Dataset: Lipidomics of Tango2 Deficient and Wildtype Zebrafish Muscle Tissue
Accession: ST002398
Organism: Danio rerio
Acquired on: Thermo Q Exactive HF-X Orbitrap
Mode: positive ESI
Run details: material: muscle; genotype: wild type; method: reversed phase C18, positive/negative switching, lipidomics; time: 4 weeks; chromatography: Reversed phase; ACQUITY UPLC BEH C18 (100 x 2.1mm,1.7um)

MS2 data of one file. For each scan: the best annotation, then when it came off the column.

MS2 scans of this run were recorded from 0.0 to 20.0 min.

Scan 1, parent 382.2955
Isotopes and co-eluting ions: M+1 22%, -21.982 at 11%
382.2953 100 C22H40NO4+ (precursor)
85.0290 76 C4H5O2+
343.1356 64
69.0706 55 C5H9+
363.1418 32
60.0815 22 C3H10N+
109.1016 21 C8H13+
123.1172 19 C9H15+
359.0292 12
119.0497 10 C8H7O+
83.0861 9 C6H11+
255.1596 8 C14H23O4+ (C8H17N lost)
81.0705 7 C6H9+
203.1799 6 C15H23+ (C7H17NO4 lost)
Assignment: Ion formula C22H40NO4+; adduct and structure open. tR 1.6 min.

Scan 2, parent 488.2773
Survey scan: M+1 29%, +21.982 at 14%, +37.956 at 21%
184.0736 100 C5H15NO4P+
104.1074 10 C5H14NO+
86.0971 8 C5H12N+
Assignment: Fragments are those of a lysophosphatidylcholine. Mass fits LPC 16:4, C24H42NO7P, as [M+H]+. tR 1.5 min.

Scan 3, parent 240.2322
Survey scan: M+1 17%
240.2325 100 C15H30NO+ (precursor)
183.1747 3 C12H23O+ (C3H7N lost)
95.0861 1 C7H11+ (C8H19NO lost)
109.1018 1 C8H13+ (C7H17NO lost)
215.9741 1
57.0707 1 C4H9+ (C11H21NO lost)
58.0660 1 C3H8N+ (C12H22O lost)
71.0862 1 C5H11+ (C10H19NO lost)
85.1019 1 C6H13+ (C9H17NO lost)
83.0860 1 C6H11+ (C9H19NO lost)
Assignment: Ion formula C15H30NO+; adduct and structure open. tR 1.8 min.

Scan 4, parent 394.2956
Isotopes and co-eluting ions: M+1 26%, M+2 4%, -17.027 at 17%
85.0291 100 C4H5O2+
394.2973 74 C23H40NO4+ (precursor)
60.0816 23 C3H10N+
120.0579 22 C8H8O+•
95.0862 19 C7H11+
81.0706 19 C6H9+
109.1017 14 C8H13+
123.1172 13 C9H15+
67.0550 13 C5H7+
144.1022 7 C7H14NO2+
102.0919 7 C5H12NO+
122.0550 4
202.1072 4
135.1172 4 C10H15+
Assignment: Fragments are those of a acylcarnitine. Mass fits CAR 16:3, C23H39NO4, as [M+H]+. Double-bond position and branching are not determined. tR 1.6 min.

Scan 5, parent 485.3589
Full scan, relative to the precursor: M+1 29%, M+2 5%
485.3592 100 C26H49N2O6+ (precursor)
102.0918 81 C5H12NO+
184.1699 34 C11H22NO+
302.1964 17 C15H28NO5+ (C11H21NO lost)
123.1171 7 C9H15+
385.2698 7 C20H37N2O5+ (C6H12O lost)
128.1073 5 C7H14NO+
202.1076 4 C9H16NO4+
84.0813 3
Assignment: Ion C26H49N2O6+, likely [M+H]+ of C26H48N2O6; structure open. tR 1.1 min.
Candidates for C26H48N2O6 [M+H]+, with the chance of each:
0.49 CC1(C)CC(OC(=O)CCC(=O)OC2CC(C)(C)N(CCO)C(C)(C)C2)CC(C)(C)N1CCO
0.05 CCON1C(C)(C)CC(OC(=O)CCC(=O)OC2CC(C)(C)N(OCC)C(C)(C)C2)CC1(C)C
0.46 something else

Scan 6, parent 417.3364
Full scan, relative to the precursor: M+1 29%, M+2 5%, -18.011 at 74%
399.3259 100 C27H43O2+ (H2O lost)
417.3368 45 C27H45O3+ (precursor)
159.1169 19 C12H15+
145.1014 17 C11H13+
305.2480 16 C20H33O2+ (C7H12O lost)
109.1016 15 C8H13+
213.1641 13 C16H21+
107.0860 13 C8H11+
147.1170 12 C11H15+
199.1486 10 C15H19+
291.2322 10 C19H31O2+ (C8H14O lost)
95.0860 10 C7H11+
255.2106 9
253.1952 9
Assignment: Ion formula C27H45O3+; adduct and structure open. tR 1.3 min.

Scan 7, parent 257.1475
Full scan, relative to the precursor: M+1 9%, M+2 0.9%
140.0684 100 C5H11NNaO2+ (C5H11NO2 lost)
257.1475 6 C10H22N2NaO4+ (precursor)
Assignment: Ion formula C10H22N2NaO4+; adduct and structure open. tR 1.2 min.

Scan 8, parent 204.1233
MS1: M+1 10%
85.0291 100 C4H5O2+ (C5H13NO2 lost)
204.1228 79 C9H18NO4+ (precursor)
145.0498 25 C6H9O4+ (C3H9N lost)
60.0816 22 C3H10N+ (C6H8O4 lost)
144.1022 5 C7H14NO2+ (C2H4O2 lost)
Assignment: Ion formula C9H18NO4+; adduct and structure open. tR 1.2 min.

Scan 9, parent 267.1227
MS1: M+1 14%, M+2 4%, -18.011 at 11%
121.0651 100 C8H9O+ (C6H10O4 lost)
69.0342 51 C4H5O+ (C10H14O4 lost)
119.0495 36 C8H7O+ (C6H12O4 lost)
93.0704 21 C7H9+ (C7H10O5 lost)
57.0343 20 C3H5O+
83.0497 19 C5H7O+ (C9H12O4 lost)
85.0290 19 C4H5O2+ (C10H14O3 lost)
61.0292 15 C2H5O2+
91.0396 15 C3H7O3+ (C11H12O2 lost)
129.0549 15 C6H9O3+ (C8H10O2 lost)
111.0445 14 C6H7O2+ (C8H12O3 lost)
147.0656 10 C6H11O4+ (C8H8O lost)
105.0703 7 C8H9+ (C6H10O5 lost)
81.0341 6 C5H5O+ (C9H14O4 lost)
Assignment: Ion formula C14H19O5+; adduct and structure open. tR 1.5 min.

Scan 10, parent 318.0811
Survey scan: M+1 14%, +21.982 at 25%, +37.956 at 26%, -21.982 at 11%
318.0812 100 C11H13N5NaO5+ (precursor)
258.0601 40 C9H9N5NaO3+ (C2H4O2 lost)
240.0496 6 C9H7N5NaO2+ (C2H6O3 lost)
300.0706 4 C11H11N5NaO4+ (H2O lost)
215.2508 4
218.0680 3 C9H8N5O2+ (C2H5NaO3 lost)
236.0777 2
231.0352 2
215.2261 2
102.0918 2
217.1264 1
Assignment: Ion C11H13N5NaO5+, likely [M+Na]+ of C11H13N5O5; structure open. tR 1.2 min.
Candidates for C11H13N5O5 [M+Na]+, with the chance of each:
0.28 CC(=O)OC(C)C(O)c1nc2c(=O)[nH]c(N)nc2[nH]c1=O
0.05 CC(=O)OC(C)C(O)c1nc2nc(N)[nH]c(=O)c2[nH]c1=O (in silico)
0.03 CC(=O)OC(c1nc2c(=O)[nH]c(N)nc2[nH]c1=O)C(C)O
0.64 something else

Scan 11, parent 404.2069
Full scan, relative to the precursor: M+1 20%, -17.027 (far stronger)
105.0704 100 C8H9+
121.0652 49 C8H9O+
216.1338 22
69.0344 11 C4H5O+
216.1694 10
272.0983 10
129.0554 8 C6H9O3+
147.0653 7 C6H11O4+
119.0498 6 C8H7O+
86.0972 6
267.1197 6
120.0531 5
251.9719 5
Assignment: Ion C22H30NO6+, likely [M+NH4]+ of C22H26O6; structure open. tR 1.4 min.
Candidates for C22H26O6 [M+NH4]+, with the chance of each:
0.47 Cc1ccc(C2OC3COC(c4ccc(C)cc4)OC3C(C(O)CO)O2)cc1
0.09 Cc1ccc(C2OCC(C(O)C(O)C3COC(c4ccc(C)cc4)O3)O2)cc1
0.04 Cc1ccccc1C1OC2COC(c3ccccc3C)OC2C(C(O)CO)O1
0.03 Cc1ccc(C2OCC(C3OC(c4ccc(C)cc4)OC3C(O)CO)O2)cc1
0.37 something else

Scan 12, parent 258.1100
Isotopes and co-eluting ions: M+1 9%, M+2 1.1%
104.1075 100 C5H14NO+ (C3H7O5P lost)
258.1103 20 C8H21NO6P+ (precursor)
184.0735 7 C5H15NO4P+ (C3H6O2 lost)
125.0002 6 C2H6O4P+ (C6H15NO2 lost)
86.0971 5 C5H12N+ (C3H9O6P lost)
Assignment: Level 2: Glycero-3-phosphocholine | C8H20NO6P | [M+H]+ | C[N+](C)(C)CCOP(=O)([O-])OCC(O)CO No standard was run, so an isomer is possible. tR 1.1 min.

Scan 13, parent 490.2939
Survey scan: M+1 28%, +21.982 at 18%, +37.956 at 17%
184.0736 100 C5H15NO4P+
104.1075 10 C5H14NO+
86.0970 7 C5H12N+
Assignment: Level 3: LPC 16:3 | C24H44NO7P | [M+H]+. Double-bond position and branching are not determined. tR 1.6 min.

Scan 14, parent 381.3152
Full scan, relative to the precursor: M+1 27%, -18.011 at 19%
381.3153 100 C27H41O+ (precursor)
253.1953 18 C19H25+ (C8H16O lost)
159.1171 12 C12H15+
145.1013 9 C11H13+
199.1482 9 C15H19+ (C12H22O lost)
95.0860 8 C7H11+
109.1018 8 C8H13+
213.1641 7 C16H21+ (C11H20O lost)
227.1799 7 C17H23+ (C10H18O lost)
171.1171 6 C13H15+
271.2055 6
81.0705 6 C6H9+
239.1796 6 C18H23+ (C9H18O lost)
211.1485 6 C16H19+ (C11H22O lost)
Assignment: Ion formula C27H41O+; adduct and structure open. Possibly formed in the source. tR 1.3 min.

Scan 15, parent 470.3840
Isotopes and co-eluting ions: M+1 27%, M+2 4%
417.3369 100 C27H45O3+ (2 H2O + NH3 lost)
399.3262 97 C27H43O2+ (H9NO3 lost)
159.1172 9 C12H15+
145.1015 8 C11H13+
381.3168 7 C27H41O+ (H11NO4 lost)
253.1949 7
305.2485 6
213.1645 6 C16H21+
109.1017 5 C8H13+
245.1905 5 C17H25O+
227.1795 4
161.1325 4 C12H17+
255.2102 4
231.1746 4
Assignment: Latimerol, CC(CCCC(CO)CO)C1CCC2C3C(O)CC4CC(O)CCC4(C)C3CC(O)C12C or a close isomer (C27H48O5, [M+NH4]+). tR 1.2 min.
Candidates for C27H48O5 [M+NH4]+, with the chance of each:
0.14 Latimerol, CC(CCCC(CO)CO)C1CCC2C3C(O)CC4CC(O)CCC4(C)C3CC(O)C12C
0.86 something else

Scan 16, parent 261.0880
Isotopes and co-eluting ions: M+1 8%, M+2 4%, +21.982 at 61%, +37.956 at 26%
261.0883 100 C8H18N2NaO4S+ (precursor)
157.1339 3 C8H17N2O+ from *CCN1CCN(CCO)CC1
215.1250 1
174.0198 1 C4H9NNaO3S+ (C4H9NO lost)
144.1022 1 C7H14NO2+ (CH4NNaO2S lost)
215.0993 1
131.1177 1 C6H15N2O+ from *N1CCN(CCO)CC1
Assignment: C8H18N2O4S, seen as [M+Na]+; assigned to 4-(2-Hydroxyethyl)-1-piperazineethanesulfonic acid, O=S(=O)(O)CCN1CCN(CCO)CC1. tR 1.1 min.
Candidates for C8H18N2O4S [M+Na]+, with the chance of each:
0.91 4-(2-Hydroxyethyl)-1-piperazineethanesulfonic acid, O=S(=O)(O)CCN1CCN(CCO)CC1
0.09 something else

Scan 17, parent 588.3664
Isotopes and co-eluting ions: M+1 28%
184.0737 100 C5H15NO4P+
104.1075 53 C5H14NO+
588.3689 13 C30H55NO8P+ (precursor)
86.0971 11 C5H12N+
215.0997 7
570.3580 6 C30H53NO7P+ (H2O lost)
60.0816 3
Assignment: Lipid PC 22:3 (C30H54NO8P, [M+H]+); chains and positions are not fixed. tR 1.5 min.

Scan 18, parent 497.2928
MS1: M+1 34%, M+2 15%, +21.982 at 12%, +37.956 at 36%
399.3261 100 C27H43O2+ (H2O4S lost)
417.3369 78 C27H45O3+ (SO3 lost)
159.1170 19 C12H15+
145.1015 17 C11H13+
305.2478 13 C20H33O2+ (C7H12O4S lost)
253.1955 12 C19H25+
291.2325 12 C19H31O2+
213.1636 10
109.1014 9 C8H13+
381.3141 9
147.1165 8
215.9849 8
227.1801 8 C17H23+
215.9632 8
Assignment: Level 2: CARP toxin | C27H48O8S | [M+H-2H2O]+ | CC(CCCC(CO)COS(=O)(=O)O)C1CCC2C3C(O)CC4CC(O)CCC4(C)C3CC(O)C12C A positional isomer or stereoisomer could give the same spectrum. tR 1.3 min.

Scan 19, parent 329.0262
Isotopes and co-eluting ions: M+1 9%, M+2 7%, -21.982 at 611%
329.0258 100 C10H11KN4NaO5+ (precursor)
196.9839 74 C5H3KN4NaO+ (C5H8O4 lost)
176.0409 63
97.0289 8 C5H5O2+
216.9492 7
134.0190 7
192.0147 4 C4H8KN3NaO2+ (C6H3NO3 lost)
176.0653 4
237.0106 3
196.0207 2
Assignment: Ion formula C10H11KN4NaO5+; adduct and structure open. This ion alone may not settle the call. tR 1.2 min.

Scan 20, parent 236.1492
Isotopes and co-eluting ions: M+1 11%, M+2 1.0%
236.1494 100 C10H22NO5+ (precursor)
58.0659 2 C3H8N+ (C7H14O5 lost)
60.0815 2 C3H10N+ (C7H12O5 lost)
87.0447 1 C4H7O2+ (C6H15NO3 lost)
131.0706 1 C6H11O3+ (C4H11NO2 lost)
57.0342 1 C3H5O+ (C7H17NO4 lost)
75.0448 1 C3H7O2+ (C7H15NO3 lost)
59.0737 1
105.0553 1 C4H9O3+ (C6H13NO2 lost)
85.0291 1 C4H5O2+ (C6H17NO3 lost)
218.0683 1
144.1024 1 C7H14NO2+ (C3H8O3 lost)
Assignment: Ion formula C10H22NO5+; adduct and structure open. tR 1.1 min.

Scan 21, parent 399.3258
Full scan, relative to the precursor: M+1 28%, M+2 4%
399.3262 100 C27H43O2+ (precursor)
145.1014 12 C11H13+
159.1171 12 C12H15+
213.1641 10 C16H21+ (C11H22O2 lost)
253.1953 8 C19H25+ (C8H18O2 lost)
109.1016 8 C8H13+
95.0860 6 C7H11+
227.1797 6 C17H23+ (C10H20O2 lost)
81.0706 6 C6H9+
255.2111 5 C19H27+ (C8H16O2 lost)
199.1485 5 C15H19+
173.1326 5 C13H17+
107.0860 5 C8H11+
171.1171 4 C13H15+
Assignment: Ion formula C27H43O2+; adduct and structure open. Class: Steroids and steroid derivatives. tR 1.4 min.
